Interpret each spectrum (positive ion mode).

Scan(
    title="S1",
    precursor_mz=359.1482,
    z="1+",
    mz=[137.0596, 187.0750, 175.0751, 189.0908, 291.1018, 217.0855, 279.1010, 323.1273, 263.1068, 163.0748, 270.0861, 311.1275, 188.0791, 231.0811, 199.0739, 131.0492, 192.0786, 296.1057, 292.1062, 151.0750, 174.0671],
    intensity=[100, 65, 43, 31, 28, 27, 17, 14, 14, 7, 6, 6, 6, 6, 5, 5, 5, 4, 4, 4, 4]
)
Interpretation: Tentative: pinoresinol (C20H22O6, [M+H]+), COc1cc(C2OCC3C(c4ccc(O)c(OC)c4)OCC23)ccc1O, or a close isomer. Class: Furanoid lignans. Observed at 8.0 min.
Fragment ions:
m/z 137.0596 C8H9O2+
m/z 151.0750 C9H11O2+
m/z 175.0751 C11H11O2+ (C9H12O4 lost)
m/z 187.0750 C12H11O2+ (C8H12O4 lost)
m/z 189.0908 C12H13O2+ (C8H10O4 lost)
m/z 199.0739 C13H11O2+ (C7H12O4 lost)
m/z 217.0855 C13H13O3+ (C7H10O3 lost)
m/z 231.0811 C17H11O+ (C3H12O5 lost)
m/z 263.1068 C18H15O2+ (C2H8O4 lost)
m/z 279.1010 C18H15O3+ (C2H8O3 lost)
m/z 291.1018 C19H15O3+ (CH8O3 lost)
m/z 311.1275 C19H19O4+ (CH4O2 lost)
m/z 323.1273 C20H19O4+ (2 H2O lost)

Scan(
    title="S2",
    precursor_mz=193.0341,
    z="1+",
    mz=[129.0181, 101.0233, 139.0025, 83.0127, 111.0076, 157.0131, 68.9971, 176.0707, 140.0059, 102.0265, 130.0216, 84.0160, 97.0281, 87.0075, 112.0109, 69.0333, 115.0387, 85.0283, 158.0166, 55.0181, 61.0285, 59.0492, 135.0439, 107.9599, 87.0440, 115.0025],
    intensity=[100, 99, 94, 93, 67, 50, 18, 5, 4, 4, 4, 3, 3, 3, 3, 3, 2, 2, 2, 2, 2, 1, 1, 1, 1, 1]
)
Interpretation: Level 3: C6H8O7 | [M+H]+ | Citric acid or isomer | O=C(O)CC(O)(CC(=O)O)C(=O)O Could also be Isocitric acid (O=C(O)CC(C(=O)O)C(O)C(=O)O). Class: Organic acids and derivatives / Carboxylic acids and derivatives. Observed at 1.6 min.
Fragment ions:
m/z 68.9971 C3HO2+ (C3H8O5 lost)
m/z 87.0075 C3H3O3+ (C3H6O4 lost)
m/z 111.0076 C5H3O3+ (CH6O4 lost)
m/z 115.0025 C4H3O4+ (C2H6O3 lost)
m/z 129.0181 C5H5O4+ (CH2O2 + H2O lost)
m/z 157.0131 C6H5O5+ (2 H2O lost)

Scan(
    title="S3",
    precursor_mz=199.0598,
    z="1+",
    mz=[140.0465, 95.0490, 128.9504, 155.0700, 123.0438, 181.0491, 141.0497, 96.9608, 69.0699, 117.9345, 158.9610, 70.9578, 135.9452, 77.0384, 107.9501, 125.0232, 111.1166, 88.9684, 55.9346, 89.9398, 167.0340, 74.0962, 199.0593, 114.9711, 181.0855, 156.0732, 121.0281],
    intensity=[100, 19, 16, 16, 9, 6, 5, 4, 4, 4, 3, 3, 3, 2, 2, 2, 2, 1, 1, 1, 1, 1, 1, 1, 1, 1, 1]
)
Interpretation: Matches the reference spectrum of Syringic acid. Formula C9H10O5, ion [M+H]+, structure COc1cc(C(=O)O)cc(OC)c1O. Observed at 7.9 min.
Fragment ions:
m/z 95.0490 C6H7O+ (C3H4O4 lost)
m/z 121.0281 C7H5O2+ (C2H6O3 lost)
m/z 123.0438 C7H7O2+ (C2H4O3 lost)
m/z 125.0232 C6H5O3+ (C3H6O2 lost)
m/z 155.0700 C8H11O3+ (CO2 lost)
m/z 167.0340 C8H7O4+ (CH4O lost)
m/z 181.0491 C9H9O4+ (H2O lost)
m/z 199.0593 precursor

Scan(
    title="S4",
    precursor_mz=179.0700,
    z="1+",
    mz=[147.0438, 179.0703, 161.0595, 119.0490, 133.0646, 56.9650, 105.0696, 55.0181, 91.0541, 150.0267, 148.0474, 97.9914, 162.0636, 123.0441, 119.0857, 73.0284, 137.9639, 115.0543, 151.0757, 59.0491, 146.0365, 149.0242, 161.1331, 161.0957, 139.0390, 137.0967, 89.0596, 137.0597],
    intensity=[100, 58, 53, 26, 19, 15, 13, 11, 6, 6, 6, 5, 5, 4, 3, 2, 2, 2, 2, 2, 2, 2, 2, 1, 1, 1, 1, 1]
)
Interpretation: [M+H]+ of Coniferyl aldehyde (C10H10O3); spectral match. COc1cc(C=CC=O)ccc1O Stereochemistry is not determined. Observed at 9.8 min.
Fragment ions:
m/z 55.0181 C3H3O+ (C7H8O2 lost)
m/z 91.0541 C7H7+ benzyl/tropylium
m/z 105.0696 C8H9+ (C2H2O3 lost)
m/z 115.0543 C9H7+ (CH2O2 + H2O lost)
m/z 119.0490 C8H7O+ (C2H4O2 lost)
m/z 123.0441 C7H7O2+ (C3H4O lost)
m/z 133.0646 C9H9O+ (CH2O2 lost)
m/z 137.0597 C8H9O2+ (C2H2O lost)
m/z 147.0438 C9H7O2+ coumaroyl acylium
m/z 151.0757 C9H11O2+ (CO lost)
m/z 161.0595 C10H9O2+ (H2O lost)
m/z 179.0703 precursor

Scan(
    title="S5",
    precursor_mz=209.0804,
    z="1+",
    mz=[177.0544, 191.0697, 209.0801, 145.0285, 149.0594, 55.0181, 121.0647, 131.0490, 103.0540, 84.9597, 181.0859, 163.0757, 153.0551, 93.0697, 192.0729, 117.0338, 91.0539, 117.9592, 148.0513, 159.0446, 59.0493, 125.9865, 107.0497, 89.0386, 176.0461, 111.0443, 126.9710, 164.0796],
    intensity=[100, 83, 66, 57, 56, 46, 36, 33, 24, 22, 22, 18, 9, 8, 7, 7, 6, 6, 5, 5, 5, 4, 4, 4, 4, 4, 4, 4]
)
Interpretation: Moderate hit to Sinapaldehyde, COc1cc(C=CC=O)cc(OC)c1O; C11H12O4 as [M+H]+. The formula is firmer than the structure. Observed at 10.8 min.
Fragment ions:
m/z 55.0181 C3H3O+ (C8H10O3 lost)
m/z 89.0386 C7H5+ (C4H8O4 lost)
m/z 91.0539 C7H7+ (C4H6O4 lost)
m/z 93.0697 C7H9+ (C4H4O4 lost)
m/z 103.0540 C8H7+ (C3H6O4 lost)
m/z 107.0497 C7H7O+ (C4H6O3 lost)
m/z 117.0338 C8H5O+ (C3H8O3 lost)
m/z 121.0647 C8H9O+ (C3H4O3 lost)
m/z 131.0490 C9H7O+ (C2H6O3 lost)
m/z 145.0285 C9H5O2+ (C2H8O2 lost)
m/z 149.0594 C9H9O2+ (C2H4O2 lost)
m/z 153.0551 C8H9O3+ (C3H4O lost)
m/z 159.0446 C10H7O2+ (CH6O2 lost)
m/z 177.0544 C10H9O3+ (CH4O lost)
m/z 191.0697 C11H11O3+ (H2O lost)
m/z 209.0801 precursor

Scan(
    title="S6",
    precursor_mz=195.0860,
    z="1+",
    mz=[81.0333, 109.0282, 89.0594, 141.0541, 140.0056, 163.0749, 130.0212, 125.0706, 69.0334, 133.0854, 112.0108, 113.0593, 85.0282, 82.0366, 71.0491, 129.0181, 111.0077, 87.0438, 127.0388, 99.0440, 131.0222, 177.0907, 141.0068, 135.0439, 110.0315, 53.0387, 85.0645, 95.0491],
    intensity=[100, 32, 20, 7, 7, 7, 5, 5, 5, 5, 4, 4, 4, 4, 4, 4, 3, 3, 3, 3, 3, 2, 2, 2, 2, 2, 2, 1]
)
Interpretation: C7H14O6, [M+H]+: Quebrachitol or an isomer (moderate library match). COC1C(O)C(O)C(O)C(O)C1O. Class: Organic oxygen compounds / Organooxygen compounds. Observed at 1.7 min.
Fragment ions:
m/z 53.0387 C4H5+ (C3H10O6 lost)
m/z 69.0334 C4H5O+ (C3H10O5 lost)
m/z 71.0491 C4H7O+ (C3H8O5 lost)
m/z 81.0333 C5H5O+ (C2H10O5 lost)
m/z 85.0282 C4H5O2+ (C3H10O4 lost)
m/z 99.0440 C5H7O2+ (C2H8O4 lost)
m/z 109.0282 C6H5O2+ (CH10O4 lost)
m/z 113.0593 C6H9O2+ (CH6O4 lost)
m/z 127.0388 C6H7O3+ (CH8O3 lost)

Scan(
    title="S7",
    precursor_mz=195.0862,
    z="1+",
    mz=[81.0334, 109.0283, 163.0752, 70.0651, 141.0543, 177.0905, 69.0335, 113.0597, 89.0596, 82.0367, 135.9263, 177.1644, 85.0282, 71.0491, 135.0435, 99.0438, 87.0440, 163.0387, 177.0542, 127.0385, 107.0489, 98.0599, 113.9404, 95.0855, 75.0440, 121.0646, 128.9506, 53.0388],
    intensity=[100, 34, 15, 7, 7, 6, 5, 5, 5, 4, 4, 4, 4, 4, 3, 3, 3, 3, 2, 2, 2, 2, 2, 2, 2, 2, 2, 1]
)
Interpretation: Tentative: Quebrachitol (C7H14O6, [M+H]+), COC1C(O)C(O)C(O)C(O)C1O, or a close isomer. Class: Organooxygen compounds. Observed at 2.3 min.
Fragment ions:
m/z 53.0388 C4H5+ (C3H10O6 lost)
m/z 69.0335 C4H5O+ (C3H10O5 lost)
m/z 71.0491 C4H7O+ (C3H8O5 lost)
m/z 81.0334 C5H5O+ (C2H10O5 lost)
m/z 85.0282 C4H5O2+ (C3H10O4 lost)
m/z 99.0438 C5H7O2+ (C2H8O4 lost)
m/z 109.0283 C6H5O2+ (CH10O4 lost)
m/z 113.0597 C6H9O2+ (CH6O4 lost)
m/z 127.0385 C6H7O3+ (CH8O3 lost)

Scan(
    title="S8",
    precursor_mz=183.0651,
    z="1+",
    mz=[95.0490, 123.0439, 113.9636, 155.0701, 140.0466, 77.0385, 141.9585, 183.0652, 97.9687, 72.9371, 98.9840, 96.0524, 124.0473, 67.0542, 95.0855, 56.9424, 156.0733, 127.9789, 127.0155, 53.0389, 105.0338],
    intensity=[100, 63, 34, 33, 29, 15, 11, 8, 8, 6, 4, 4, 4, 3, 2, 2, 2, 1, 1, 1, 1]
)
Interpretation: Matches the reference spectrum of Syringaldehyde. Formula C9H10O4, ion [M+H]+, structure COc1cc(C=O)cc(OC)c1O. Observed at 8.7 min.
Fragment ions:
m/z 53.0389 C4H5+ (C5H6O4 lost)
m/z 67.0542 C5H7+ (C4H4O4 lost)
m/z 77.0385 C6H5+ phenyl
m/z 95.0490 C6H7O+ (C3H4O3 lost)
m/z 123.0439 C7H7O2+ (C2H4O2 lost)
m/z 155.0701 C8H11O3+ (CO lost)
m/z 183.0652 precursor

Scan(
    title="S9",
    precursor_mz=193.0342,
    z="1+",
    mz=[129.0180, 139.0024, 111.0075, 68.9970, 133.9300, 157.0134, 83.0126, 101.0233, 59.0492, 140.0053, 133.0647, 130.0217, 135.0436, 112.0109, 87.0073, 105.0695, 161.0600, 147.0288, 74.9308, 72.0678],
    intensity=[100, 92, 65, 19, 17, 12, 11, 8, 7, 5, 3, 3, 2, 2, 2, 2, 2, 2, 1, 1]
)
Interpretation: Neutral formula C6H8O7 ([M+H]+); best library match Citric acid, SMILES O=C(O)CC(O)(CC(=O)O)C(=O)O. No standard was run, so an isomer is possible. Observed at 2.1 min.
Fragment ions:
m/z 68.9970 C3HO2+ (C3H8O5 lost)
m/z 87.0073 C3H3O3+ (C3H6O4 lost)
m/z 111.0075 C5H3O3+ (CH6O4 lost)
m/z 129.0180 C5H5O4+ (CH2O2 + H2O lost)
m/z 147.0288 C5H7O5+ (CH2O2 lost)
m/z 157.0134 C6H5O5+ (2 H2O lost)

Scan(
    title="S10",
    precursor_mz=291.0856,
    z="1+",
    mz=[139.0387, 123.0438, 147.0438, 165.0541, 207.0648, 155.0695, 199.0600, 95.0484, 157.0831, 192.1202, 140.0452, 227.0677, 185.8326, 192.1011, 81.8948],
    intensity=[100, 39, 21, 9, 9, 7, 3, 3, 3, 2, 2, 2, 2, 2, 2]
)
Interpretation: C15H14O6, seen as [M+H]+. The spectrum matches epicatechin, c1(O)ccc(C2Oc3cc(O)cc(O)c3CC2O)cc1O (MSI level 2). Ambiguous: 3`,4,4`,5,7-Pentahydroxyflavan (Oc1cc(O)c2c(c1)OC(c1ccc(O)c(O)c1)CC2O) fits too. Observed at 7.6 min.
Fragment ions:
m/z 95.0484 C6H7O+ (C9H8O5 lost)
m/z 123.0438 C7H7O2+ (C8H8O4 lost)
m/z 139.0387 C7H7O3+ (C8H8O3 lost)
m/z 147.0438 C9H7O2+ (C6H8O4 lost)
m/z 165.0541 C9H9O3+ (C6H6O3 lost)
m/z 207.0648 C11H11O4+ (C4H4O2 lost)

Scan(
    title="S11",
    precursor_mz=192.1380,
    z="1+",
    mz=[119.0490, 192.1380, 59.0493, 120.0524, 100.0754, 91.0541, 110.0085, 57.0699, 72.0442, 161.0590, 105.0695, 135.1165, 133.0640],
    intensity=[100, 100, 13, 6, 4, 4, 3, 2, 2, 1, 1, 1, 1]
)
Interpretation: [M+H]+ of DEET (C12H17NO); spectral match. c1(C)cccc(C(=O)N(CC)CC)c1. Belongs to Benzenoids / Benzene and substituted derivatives. Observed at 10.1 min.
Fragment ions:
m/z 72.0442 C3H6NO+ (C9H12 lost)
m/z 91.0541 C7H7+ (C5H11NO lost)
m/z 100.0754 C5H10NO+ (C7H8 lost)
m/z 119.0490 C8H7O+ (C4H11N lost)
m/z 192.1380 precursor

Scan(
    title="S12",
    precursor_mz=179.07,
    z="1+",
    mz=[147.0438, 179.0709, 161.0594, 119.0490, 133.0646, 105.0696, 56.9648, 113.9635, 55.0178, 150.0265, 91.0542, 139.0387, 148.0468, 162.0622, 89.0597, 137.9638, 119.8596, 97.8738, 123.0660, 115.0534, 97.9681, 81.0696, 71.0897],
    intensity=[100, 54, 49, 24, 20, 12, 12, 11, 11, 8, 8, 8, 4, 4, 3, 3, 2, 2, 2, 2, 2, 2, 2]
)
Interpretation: Level 3: C10H10O3 | [M+H]+ | Coniferyl aldehyde or isomer | COc1cc(C=CC=O)ccc1O. Class: Benzenoids > Phenols. Observed at 10.5 min.
Fragment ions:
m/z 55.0178 C3H3O+ (C7H8O2 lost)
m/z 91.0542 C7H7+ (C3H4O3 lost)
m/z 105.0696 C8H9+ (C2H2O3 lost)
m/z 119.0490 C8H7O+ (C2H4O2 lost)
m/z 133.0646 C9H9O+ (CH2O2 lost)
m/z 147.0438 C9H7O2+ (CH4O lost)
m/z 161.0594 C10H9O2+ (H2O lost)
m/z 179.0709 precursor

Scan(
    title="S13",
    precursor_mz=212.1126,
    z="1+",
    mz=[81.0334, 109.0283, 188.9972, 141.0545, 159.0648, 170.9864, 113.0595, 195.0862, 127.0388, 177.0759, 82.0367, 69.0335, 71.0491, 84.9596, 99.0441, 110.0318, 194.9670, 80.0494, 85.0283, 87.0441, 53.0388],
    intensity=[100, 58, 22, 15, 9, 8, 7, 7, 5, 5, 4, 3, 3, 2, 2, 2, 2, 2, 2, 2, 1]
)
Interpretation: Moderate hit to Quebrachitol, COC1C(O)C(O)C(O)C(O)C1O; C7H14O6 as [M+NH4]+. The formula is firmer than the structure. Observed at 1.2 min.
Fragment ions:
m/z 81.0334 C5H5O+ (C2H13NO5 lost)
m/z 109.0283 C6H5O2+ (CH13NO4 lost)
m/z 127.0388 C6H7O3+ (CH11NO3 lost)
m/z 141.0545 C7H9O3+ (H9NO3 lost)
m/z 159.0648 C7H11O4+ (2 H2O + NH3 lost)
m/z 177.0759 C7H13O5+ (H2O + NH3 lost)
m/z 195.0862 C7H15O6+ (NH3 lost)

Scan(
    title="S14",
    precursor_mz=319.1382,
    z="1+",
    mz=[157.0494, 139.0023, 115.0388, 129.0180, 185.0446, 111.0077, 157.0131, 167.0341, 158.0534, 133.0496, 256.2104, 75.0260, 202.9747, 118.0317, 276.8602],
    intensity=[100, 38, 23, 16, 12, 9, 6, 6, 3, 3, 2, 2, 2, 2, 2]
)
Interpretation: C14H22O8, seen as [M+H]+. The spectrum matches Acetyltriethyl citrate, C(=O)(OCC)C(CC(=O)OCC)(CC(=O)OCC)OC(C)=O (MSI level 2). Observed at 10.3 min.
Fragment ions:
m/z 115.0388 C5H7O3+
m/z 129.0180 C5H5O4+ (C9H18O4 lost)
m/z 157.0131 C6H5O5+ (C8H18O3 lost)
m/z 157.0494 C7H9O4+ (C7H14O4 lost)
m/z 167.0341 C8H7O4+ (C6H16O4 lost)
m/z 185.0446 C8H9O5+ (C6H14O3 lost)

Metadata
The study covers: Bacteria, Fungi
Mass spectrometer: Q Exactive Plus
Method: reverse phase LC-MS/MS, Q Exactive Plus
Extract: 50% methanol soak
Material: wood shavings extract
Data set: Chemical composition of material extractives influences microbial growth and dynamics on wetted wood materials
